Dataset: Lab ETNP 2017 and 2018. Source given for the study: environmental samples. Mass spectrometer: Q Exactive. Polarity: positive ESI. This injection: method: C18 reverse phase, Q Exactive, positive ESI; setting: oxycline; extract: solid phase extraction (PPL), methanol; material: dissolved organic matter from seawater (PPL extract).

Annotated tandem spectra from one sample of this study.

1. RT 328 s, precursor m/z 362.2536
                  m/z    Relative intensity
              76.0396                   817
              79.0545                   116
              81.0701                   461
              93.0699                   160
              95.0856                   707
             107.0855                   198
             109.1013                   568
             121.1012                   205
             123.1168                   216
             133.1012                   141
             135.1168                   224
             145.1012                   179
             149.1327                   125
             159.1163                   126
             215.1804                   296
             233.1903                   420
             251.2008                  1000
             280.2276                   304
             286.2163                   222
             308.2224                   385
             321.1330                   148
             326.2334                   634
Likely formula C18H35NO6 ([M+H]+, ion C18H36NO6+). Likely class: Carboxylic acids and derivatives. (p = 0.98).
Peaks: 76.0396: C2H6NO2+; 79.0545: C6H7+; 81.0701: C6H9+; 93.0699: C7H9+; 95.0856: C7H11+; 107.0855: C8H11+; 109.1013: C8H13+; 121.1012: C9H13+; 123.1168: C9H15+; 133.1012: C10H13+; 135.1168: C10H15+; 145.1012: C11H13+; 149.1327: C11H17+; 159.1163: C12H15+; 215.1804: C16H23+; 233.1903: C16H25O+; 251.2008: C16H27O2+; 280.2276: C17H30NO2+ loss of CH6O4; 308.2224: C18H30NO3+ loss of 3 H2O; 326.2334: C18H32NO4+ loss of 2 H2O
Structure candidates for C18H35NO6 [M+H]+, most likely first: O=C(O)CNC(=O)CCCCCCCC(O)C(O)CCCCCCO (in silico): 16%; none of these: 84%

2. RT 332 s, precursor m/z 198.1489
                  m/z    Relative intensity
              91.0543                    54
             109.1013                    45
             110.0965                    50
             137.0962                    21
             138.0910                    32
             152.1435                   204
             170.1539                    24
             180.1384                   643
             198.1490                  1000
Composition C11H20NO2+; not identified further. (p = 1.00).
Peaks: 91.0543: C7H7+; 109.1013: C8H13+ loss of C3H7NO2; 110.0965: C7H12N+ loss of C4H8O2; 138.0910: C8H12NO+ loss of C3H8O; 152.1435: C10H18N+ loss of CH2O2; 180.1384: C11H18NO+ loss of H2O; 198.1490: precursor

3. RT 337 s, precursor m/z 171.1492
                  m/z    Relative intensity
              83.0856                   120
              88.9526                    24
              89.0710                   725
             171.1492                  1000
Likely formula C9H18N2O ([M+H]+, ion C9H19N2O+). (p = 0.94).
Peaks: 83.0856: C6H11+ loss of C3H8N2O; 89.0710: C3H9N2O+ loss of C6H10; 171.1492: precursor
Structure candidates for C9H18N2O [M+H]+, most likely first: 2-amino-N-cyclohexylpropanamide, CC(N)C(=O)NC1CCCCC1: 8%; 2-(methylamino)-N-(1-methylcyclopentyl)acetamide, CNCC(=O)NC1(C)CCCC1: 4%; 1-Cyclohexyl-3-ethylurea, CCNC(=O)NC1CCCCC1: 4%; none of these: 84%

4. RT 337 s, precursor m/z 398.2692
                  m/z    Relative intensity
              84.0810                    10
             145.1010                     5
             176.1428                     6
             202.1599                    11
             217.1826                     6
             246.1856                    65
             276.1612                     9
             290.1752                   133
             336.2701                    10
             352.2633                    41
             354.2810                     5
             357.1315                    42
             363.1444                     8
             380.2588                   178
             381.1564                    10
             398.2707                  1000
Composition C25H36NO3+; not identified further. (p = 1.00).
Peaks: 84.0810: C5H10N+; 202.1599: C14H20N+; 246.1856: C16H24NO+; 290.1752: C17H24NO3+; 352.2633: C24H34NO+ loss of CH2O2; 380.2588: C25H34NO2+ loss of H2O; 398.2707: precursor

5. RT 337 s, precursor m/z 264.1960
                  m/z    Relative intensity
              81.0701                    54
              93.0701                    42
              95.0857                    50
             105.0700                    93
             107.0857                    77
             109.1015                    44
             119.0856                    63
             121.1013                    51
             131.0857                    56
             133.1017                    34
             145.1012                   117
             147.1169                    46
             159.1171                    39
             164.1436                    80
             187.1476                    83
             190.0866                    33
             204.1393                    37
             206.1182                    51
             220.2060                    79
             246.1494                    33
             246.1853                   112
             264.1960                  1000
Composition C16H26NO2+; not identified further. (p = 0.96).
Peaks: 81.0701: C6H9+; 93.0701: C7H9+; 95.0857: C7H11+; 105.0700: C8H9+; 107.0857: C8H11+; 109.1015: C8H13+; 119.0856: C9H11+; 121.1013: C9H13+; 131.0857: C10H11+; 133.1017: C10H13+; 145.1012: C11H13+; 147.1169: C11H15+; 159.1171: C12H15+; 164.1436: C11H18N+; 187.1476: C14H19+ loss of C2H7NO2; 204.1393: C13H18NO+ loss of C3H8O; 206.1182: C12H16NO2+ loss of C4H10; 220.2060: C15H26N+ loss of CO2; 246.1853: C16H24NO+ loss of H2O; 264.1960: precursor
